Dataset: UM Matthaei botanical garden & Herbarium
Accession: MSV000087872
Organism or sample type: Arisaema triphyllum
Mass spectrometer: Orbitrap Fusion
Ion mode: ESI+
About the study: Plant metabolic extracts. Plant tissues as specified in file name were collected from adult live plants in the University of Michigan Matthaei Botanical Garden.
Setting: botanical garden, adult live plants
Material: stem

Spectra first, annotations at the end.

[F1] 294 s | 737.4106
(71.0498, 28)[C4H7O+] (85.0289, 65)[C4H5O2+] (111.0443, 11)[C6H7O2+] (121.1012, 8)[C9H13+] (125.0963, 21)[C8H13O+] (129.0547, 40)[C6H9O3+] (139.1118, 16)[C9H15O+] (147.0650, 9)[C6H11O4+] (167.1067, 33)[C10H15O2+] (181.1221, 45)[C11H17O2+] (211.1482, 27)[C16H19+] (229.1586, 39)[C16H21O+] (249.1641, 9)[C19H21+] (267.1743, 16)[C19H23O+] (269.1902, 13)[C19H25O+] (287.2004, 10)[C19H27O2+] (393.2787, 41)[C27H37O2+] (411.2889, 94)[C27H39O3+] (429.2995, 23)[C27H41O4+] (591.3539, 29)[C33H51O9+] (719.3989, 8)[C39H59O12+ loss of H2O] (737.4101, 100)[precursor]
[F2] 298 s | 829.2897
(82.9220, 2) (103.9130, 2) (121.0320, 2) (167.0700, 10)[C9H11O3+] (181.0865, 3)[C10H13O3+] (185.1208, 2) (205.0472, 16)[C9H10NaO4+] (211.0971, 10)[C11H15O4+] (212.1004, 5) (249.0731, 6)[C11H14NaO5+] (381.1150, 16)[C16H22NaO9+] (395.1305, 12)[C17H24NaO9+] (409.6807, 2) (439.1360, 4)[C22H24NaO8+] (440.1437, 11)[C22H25NaO8+•] (535.1770, 3)[C24H32NaO12+] (602.1083, 2) (633.9702, 2) (667.2357, 47)[C33H40NaO13+] (746.2952, 4) (829.2878, 100)[precursor]
[F3] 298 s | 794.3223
(167.0702, 24)[C9H11O3+] (179.0701, 6)[C10H11O3+] (181.0494, 51)[C9H9O4+] (191.0701, 100)[C11H11O3+] (193.0861, 5)[C11H13O3+] (203.0703, 4)[C12H11O3+] (205.0855, 6)[C12H13O3+] (209.0809, 4) (219.1014, 12)[C13H15O3+] (233.0799, 9)[C13H13O4+] (235.0966, 9)[C13H15O4+] (263.0912, 43)[C14H15O5+] (267.1006, 4) (325.1074, 5)[C19H17O5+] (327.1222, 4) (357.1317, 11) (359.1487, 16)[C20H23O6+] (367.1168, 4) (385.1273, 19)[C21H21O7+] (399.1451, 6)[C22H23O7+] (417.1540, 33)[C22H25O8+] (747.6290, 4)

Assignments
F1 (737.4106): Ion formula C39H61O13+; adduct and structure open. Likely class: Steroids and steroid derivatives.
F2 (829.2897): Likely formula C39H50O18 ([M+Na]+, ion C39H50NaO18+). Likely class: Lignan glycosides.
Candidates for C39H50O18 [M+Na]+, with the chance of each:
  COc1cc(C2OCC3C(c4cc(OC)c(OC(CO)C(O)c5cc(OC)c(OC6OC(CO)C(O)C(O)C6O)c(OC)c5)c(OC)c4)OCC23)cc(OC)c1O 0.29
  COc1cc(C(O)C(CO)Oc2c(OC)cc(C3OCC4C(c5cc(OC)c(OC6OC(CO)C(O)C(O)C6O)c(OC)c5)OCC34)cc2OC)cc(OC)c1O 0.07
  COc1cc(C2OCC3C(c4cc(OC)c(OC(CO)C(O)c5ccc(OC)c(OC6OC(CO)C(O)C(O)C6O)c5OC)c(OC)c4)OCC23)cc(OC)c1O (in silico) 0.03
  not listed 0.61
F3 (794.3223): Likely formula C38H48O17 ([M+NH4]+, ion C38H52NO17+). Likely class: Lignan glycosides.
